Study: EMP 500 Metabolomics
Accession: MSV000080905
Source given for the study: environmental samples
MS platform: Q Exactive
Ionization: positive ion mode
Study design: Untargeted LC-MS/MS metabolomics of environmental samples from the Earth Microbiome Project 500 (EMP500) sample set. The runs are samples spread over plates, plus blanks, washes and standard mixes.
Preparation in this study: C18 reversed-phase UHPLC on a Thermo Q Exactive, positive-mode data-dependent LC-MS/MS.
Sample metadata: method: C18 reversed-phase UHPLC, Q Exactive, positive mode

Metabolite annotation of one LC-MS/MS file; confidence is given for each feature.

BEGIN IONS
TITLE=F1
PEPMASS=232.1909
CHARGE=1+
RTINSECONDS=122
81.0701 51 C6H9+ (loss of C6H17NO3)
95.0856 56 C7H11+ (loss of C5H15NO3)
97.0648 18 C6H9O+ (loss of C6H17NO2)
109.1013 19 C8H13+ (loss of C4H13NO3)
119.0857 24 C9H11+ (loss of C3H15NO3)
121.1012 18 C9H13+ (loss of C3H13NO3)
133.1016 26 C10H13+ (loss of C2H13NO3)
137.1327 19 C10H17+ (loss of C2H9NO3)
161.1327 100 C12H17+ (loss of H9NO3)
179.1066 21
179.1432 70 C12H19O+ (loss of 2 H2O + NH3)
196.1695 27 C12H22NO+ (loss of 2 H2O)
197.1541 20 C12H21O2+ (loss of H2O + NH3)
214.1802 62 C12H24NO2+ (loss of H2O)
END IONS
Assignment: The ion is C12H26NO3+.

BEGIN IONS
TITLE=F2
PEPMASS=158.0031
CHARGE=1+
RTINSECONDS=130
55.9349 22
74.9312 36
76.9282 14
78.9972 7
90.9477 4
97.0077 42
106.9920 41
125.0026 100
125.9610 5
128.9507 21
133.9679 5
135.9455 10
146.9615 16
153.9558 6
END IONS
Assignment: No confident match or formula.

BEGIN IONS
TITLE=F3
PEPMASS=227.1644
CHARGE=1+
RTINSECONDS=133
71.0495 16 C4H7O+ (loss of C9H16O2)
99.0441 11 C5H7O2+ (loss of C8H16O)
107.0857 10 C8H11+ (loss of C5H12O3)
109.1013 100 C8H13+ (loss of C5H10O3)
121.1013 11
123.0805 27 C8H11O+ (loss of C5H12O2)
125.0963 13 C8H13O+ (loss of C5H10O2)
127.1118 40 C8H15O+ (loss of C5H8O2)
133.1012 12 C10H13+ (loss of C3H10O3)
149.1328 12
151.1119 29 C10H15O+ (loss of C3H8O2)
173.1327 9
191.1430 12 C13H19O+ (loss of 2 H2O)
209.1537 23 C13H21O2+ (loss of H2O)
END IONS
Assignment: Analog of 6-[(2Z)-pent-2-en-1-yl]oxan-2-one (CCC=CCC1CCCC(=O)O1); mass difference +58.0419, +C3H6O. Ion C13H23O3+, neutral C13H22O3. The link is tentative.

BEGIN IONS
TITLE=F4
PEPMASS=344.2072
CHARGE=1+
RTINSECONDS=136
69.0338 47 C4H5O+
83.0494 8 C5H7O+
85.0286 6 C4H5O2+
87.0442 6 C4H7O2+
89.0597 20 C4H9O2+
102.0913 9
107.0857 27 C8H11+
111.0445 9 C6H7O2+
129.0549 41 C6H9O3+
133.0861 9 C6H13O3+
135.0806 100 C9H11O+
147.0655 24 C6H11O4+ (loss of C11H19NO2)
165.0759 62 C6H13O5+ (loss of C11H17NO)
305.0454 6
END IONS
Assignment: Ion formula probably C17H30NO6+.

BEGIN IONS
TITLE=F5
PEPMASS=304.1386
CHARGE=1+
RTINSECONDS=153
57.0706 21 C4H9+
81.0706 27 C6H9+
86.0603 21
95.0856 39 C7H11+
102.0919 29
123.0805 47 C8H11O+ (loss of C5H11NO6)
123.1168 36 C9H15+ (loss of C4H7NO7)
127.0398 27 C6H7O3+ (loss of C7H15NO4)
183.1018 100 C10H15O3+ (loss of C3H7NO4)
202.1086 19 C9H16NO4+ (loss of C4H6O3)
203.1803 24
209.0814 17 C11H13O4+ (loss of C2H9NO3)
227.0929 22 C11H15O5+ (loss of C2H7NO2)
285.1236 18
END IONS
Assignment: The ion is C13H22NO7+.

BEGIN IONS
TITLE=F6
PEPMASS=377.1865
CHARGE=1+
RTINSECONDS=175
91.0542 8 C7H7+
107.0494 5 C7H7O+
123.1168 4
129.1025 4
221.0972 4 C16H13O+ (loss of C7H12N2O2)
231.0813 6 C17H11O+ (loss of C6H14N2O2)
248.1079 6 C17H14NO+ (loss of C6H11NO2)
281.1006 6
303.1124 28 C19H15N2O2+ (loss of C4H10O)
317.1284 32 C20H17N2O2+ (loss of C3H8O)
331.1800 20 C22H23N2O+ (loss of CH2O2)
359.1757 100 C23H23N2O2+ (loss of H2O)
360.1787 9
END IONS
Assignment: Likely formula C23H24N2O3 ([M+H]+, ion C23H25N2O3+).

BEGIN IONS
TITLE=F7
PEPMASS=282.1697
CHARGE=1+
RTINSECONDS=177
57.0704 100 C4H9+
84.0447 29 C4H6NO+ (loss of C11H18O3)
89.0599 11
107.0859 10 C8H11+ (loss of C7H13NO4)
123.0804 29 C8H11O+ (loss of C7H13NO3)
124.0396 23 C6H6NO2+ (loss of C9H18O2)
152.1070 44 C9H14NO+ (loss of C6H10O3)
178.0861 57 C10H12NO2+ (loss of C5H12O2)
181.0857 10 C10H13O3+ (loss of C5H11NO)
196.0971 21 C10H14NO3+ (loss of C5H10O)
214.1078 91 C10H16NO4+ (loss of C5H8)
226.1084 33 C11H16NO4+ (loss of C4H8)
264.1585 44 C15H22NO3+ (loss of H2O)
282.1688 38 C15H24NO4+ (precursor)
END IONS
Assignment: The ion is C15H24NO4+.

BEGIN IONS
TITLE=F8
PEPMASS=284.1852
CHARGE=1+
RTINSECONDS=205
57.0704 100 C4H9+
60.0812 11 C3H10N+
81.0700 8 C6H9+
89.0599 9
95.0855 6 C7H11+ (loss of C8H15NO4)
105.0337 26 C7H5O+ (loss of C8H21NO3)
123.1171 10 C9H15+ (loss of C6H11NO4)
126.0551 51 C6H8NO2+ (loss of C9H18O2)
137.0961 7 C9H13O+ (loss of C6H13NO3)
143.0939 6
165.0905 12 C10H13O2+ (loss of C5H13NO2)
182.1177 59 C10H16NO2+ (loss of C5H10O2)
239.1463 12
266.1754 22 C15H24NO3+ (loss of H2O)
END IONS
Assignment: Ion formula probably C15H26NO4+.

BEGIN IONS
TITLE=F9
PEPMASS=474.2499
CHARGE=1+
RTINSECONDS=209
69.0339 14 C4H5O+
70.0656 6 C4H8N+
83.0493 5 C5H7O+
86.0967 5 C5H12N+
111.0441 5 C6H7O2+
119.0856 100 C9H11+
129.0548 10 C6H9O3+
133.0648 23 C9H9O+
135.0806 9 C9H11O+
147.0652 18 C5H8N4Na+
149.0598 8 C9H9O2+
196.0795 19
228.0515 19 C10H6N5O2+
429.1934 5
END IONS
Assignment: Level 4: C25H33N5O3 | [M+Na]+.

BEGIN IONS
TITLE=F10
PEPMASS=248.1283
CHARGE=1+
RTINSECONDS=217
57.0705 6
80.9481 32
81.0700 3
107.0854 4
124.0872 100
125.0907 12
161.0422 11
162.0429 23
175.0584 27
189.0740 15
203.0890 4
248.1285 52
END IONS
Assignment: Unknown.

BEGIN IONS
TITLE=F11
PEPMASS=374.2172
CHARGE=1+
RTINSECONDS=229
57.0704 7 C4H9+
137.0962 32 C9H13O+
169.0859 27 C9H13O3+
177.0911 7 C11H13O2+ (loss of C7H19NO5)
179.0706 15 C10H11O3+ (loss of C8H21NO4)
179.1068 32 C11H15O2+ (loss of C7H17NO5)
195.1011 6 C11H15O3+ (loss of C7H17NO4)
197.0809 25 C10H13O4+ (loss of C8H19NO3)
213.1120 11 C11H17O4+ (loss of C7H15NO3)
223.0968 7
241.1072 100 C12H17O5+ (loss of C6H15NO2)
242.1109 7
259.1176 14 C12H19O6+ (loss of C6H13NO)
301.1280 14 C14H21O7+ (loss of C4H11N)
END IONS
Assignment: Likely formula C18H28O7 ([M+NH4]+, ion C18H32NO7+).

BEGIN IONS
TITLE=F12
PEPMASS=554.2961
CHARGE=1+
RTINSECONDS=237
57.0703 38 C4H9+
70.0654 5
86.0966 6
129.1024 5
167.1073 6 C10H15O2+
183.1381 100 C11H19O2+
233.1179 5 C14H17O3+
245.1173 5 C15H17O3+
271.1701 5 C18H23O2+
299.1639 13 C19H23O3+
339.1611 6
413.2361 5
473.2549 25 C27H37O7+ (loss of CH7NO3)
491.2637 5 C27H39O8+ (loss of CH5NO2)
END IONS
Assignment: Likely formula C28H40O10 ([M+NH4]+, ion C28H44NO10+).

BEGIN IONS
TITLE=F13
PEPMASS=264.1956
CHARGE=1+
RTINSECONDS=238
57.0704 8 C4H9+
127.0758 1
153.0546 1
163.1117 1
190.1228 2 C12H16NO+ (loss of C4H10O)
191.1068 5 C12H15O2+ (loss of C4H11N)
193.1225 13 C12H17O2+ (loss of C4H9N)
205.1225 31 C13H17O2+ (loss of C3H9N)
208.1333 2 C12H18NO2+ (loss of C4H8)
209.1175 4
219.1389 2 C14H19O2+ (loss of C2H7N)
246.1850 3 C16H24NO+ (loss of H2O)
247.1692 11 C16H23O2+ (loss of NH3)
264.1957 100 C16H26NO2+ (precursor)
END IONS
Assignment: The ion is C16H26NO2+.

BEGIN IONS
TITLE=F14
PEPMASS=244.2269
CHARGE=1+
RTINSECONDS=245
55.0547 29 C4H7+ (loss of C10H23NO2)
57.0704 48 C4H9+ (loss of C10H21NO2)
69.0702 100 C5H9+ (loss of C9H21NO2)
71.0858 30 C5H11+ (loss of C9H19NO2)
81.0700 34 C6H9+ (loss of C8H21NO2)
83.0857 57 C6H11+ (loss of C8H19NO2)
95.0855 49 C7H11+ (loss of C7H19NO2)
97.1013 61 C7H13+ (loss of C7H17NO2)
109.1013 35 C8H13+ (loss of C6H17NO2)
111.1169 32 C8H15+ (loss of C6H15NO2)
135.1170 34
191.1797 58 C14H23+ (loss of 2 H2O + NH3)
209.1904 36 C14H25O+ (loss of H2O + NH3)
226.2168 88 C14H28NO+ (loss of H2O)
END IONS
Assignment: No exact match. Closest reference: FA 14:1 ([M+H]+ 227.2006), shifted by +17.0265 (+H3N). That gives C14H30NO2+. Probably ammonia added, most simply the ammonium adduct of the same compound; the site is not known. The formula is firmer than the structure.

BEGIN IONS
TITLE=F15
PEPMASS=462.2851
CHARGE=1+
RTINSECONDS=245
57.0704 36 C4H9+
110.0601 26 C6H8NO+
119.0856 3 C9H11+
121.1016 4 C9H13+
133.0648 8 C9H9O+
134.0684 4
148.1122 13 C10H14N+
166.1228 65 C10H16NO+
167.1265 3
168.1748 4 C11H22N+
196.1697 15 C12H22NO+
244.1331 32 C15H18NO2+
300.1961 11 C19H26NO2+ (loss of C7H14O4)
462.2855 100 C26H40NO6+ (precursor)
END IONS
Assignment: The ion is C26H40NO6+.

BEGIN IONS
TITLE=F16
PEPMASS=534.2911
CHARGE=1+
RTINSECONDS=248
57.0704 100 C4H9+
69.0702 33 C5H9+
113.0961 18 C7H13O+
123.0441 19 C7H7O2+
179.1069 71 C11H15O2+
181.1225 20 C11H17O2+
207.1020 37 C12H15O3+
209.1175 16 C12H17O3+
235.0970 29 C13H15O4+
247.1695 49 C16H23O2+
253.1071 38 C13H17O5+
265.1794 21 C16H25O3+
337.1639 27
355.1763 33 C18H27O7+ (loss of C7H17NO4)
END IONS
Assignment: Likely formula C25H40O11 ([M+NH4]+, ion C25H44NO11+). Class: Carboxylic acids and derivatives.

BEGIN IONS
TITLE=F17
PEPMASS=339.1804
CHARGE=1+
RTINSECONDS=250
57.0704 75 C4H9+
97.0649 15 C6H9O+
127.1117 10 C8H15O+
149.0964 15 C10H13O+ (loss of C8H14O5)
155.1068 11 C9H15O2+ (loss of C9H12O4)
163.0755 12 C10H11O2+ (loss of C8H16O4)
167.1068 47 C10H15O2+ (loss of C8H12O4)
177.0911 12 C11H13O2+ (loss of C7H14O4)
181.0860 16 C10H13O3+ (loss of C8H14O3)
195.1017 28 C11H15O3+ (loss of C7H12O3)
209.1536 10 C13H21O2+ (loss of C5H6O4)
223.0978 10 C12H15O4+ (loss of C6H12O2)
241.1070 18 C12H17O5+ (loss of C6H10O)
339.1806 100 C18H27O6+ (precursor)
END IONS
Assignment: The ion is C18H27O6+.

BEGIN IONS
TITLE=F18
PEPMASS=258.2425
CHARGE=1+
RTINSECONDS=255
57.0704 53 C4H9+
58.0656 48 C3H8N+
69.0702 94 C5H9+ (loss of C10H23NO2)
81.0701 43 C6H9+ (loss of C9H23NO2)
83.0857 79 C6H11+ (loss of C9H21NO2)
95.0856 52 C7H11+ (loss of C8H21NO2)
97.1013 58 C7H13+ (loss of C8H19NO2)
109.1011 46 C8H13+ (loss of C7H19NO2)
123.1168 38 C9H15+ (loss of C6H17NO2)
135.1168 42 C10H15+ (loss of C5H17NO2)
149.1327 42
205.1952 49 C15H25+ (loss of 2 H2O + NH3)
223.2058 40 C15H27O+ (loss of H2O + NH3)
240.2323 100 C15H30NO+ (loss of H2O)
END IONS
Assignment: The ion is C15H32NO2+.

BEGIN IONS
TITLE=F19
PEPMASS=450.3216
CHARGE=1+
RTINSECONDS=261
57.0704 100 C4H9+
80.9481 7
95.0858 7 C7H11+
123.1167 6 C9H15+
163.1121 8 C11H15O+
263.2001 19 C17H27O2+ (loss of C9H17NO3)
285.1853 24
309.0796 9
313.1784 55
331.1897 11
387.2114 6
406.2299 7
427.1093 6
431.2401 8
END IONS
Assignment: Likely formula C26H40O5 ([M+NH4]+, ion C26H44NO5+).

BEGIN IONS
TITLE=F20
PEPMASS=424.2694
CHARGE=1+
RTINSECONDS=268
57.0704 48 C4H9+
80.9480 6
121.1013 3
127.0754 84 C7H11O2+
165.0910 4
167.1067 12 C10H15O2+
179.1065 8 C11H15O2+
197.1171 13 C11H17O3+
207.1021 6 C12H15O3+
221.1538 30 C14H21O2+
263.1640 26 C16H23O3+ (loss of C7H15NO3)
281.1745 100 C16H25O4+ (loss of C7H13NO2)
282.1776 8
317.2115 4 C20H29O3+ (loss of C3H9NO3)
END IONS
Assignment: The ion is C23H38NO6+.
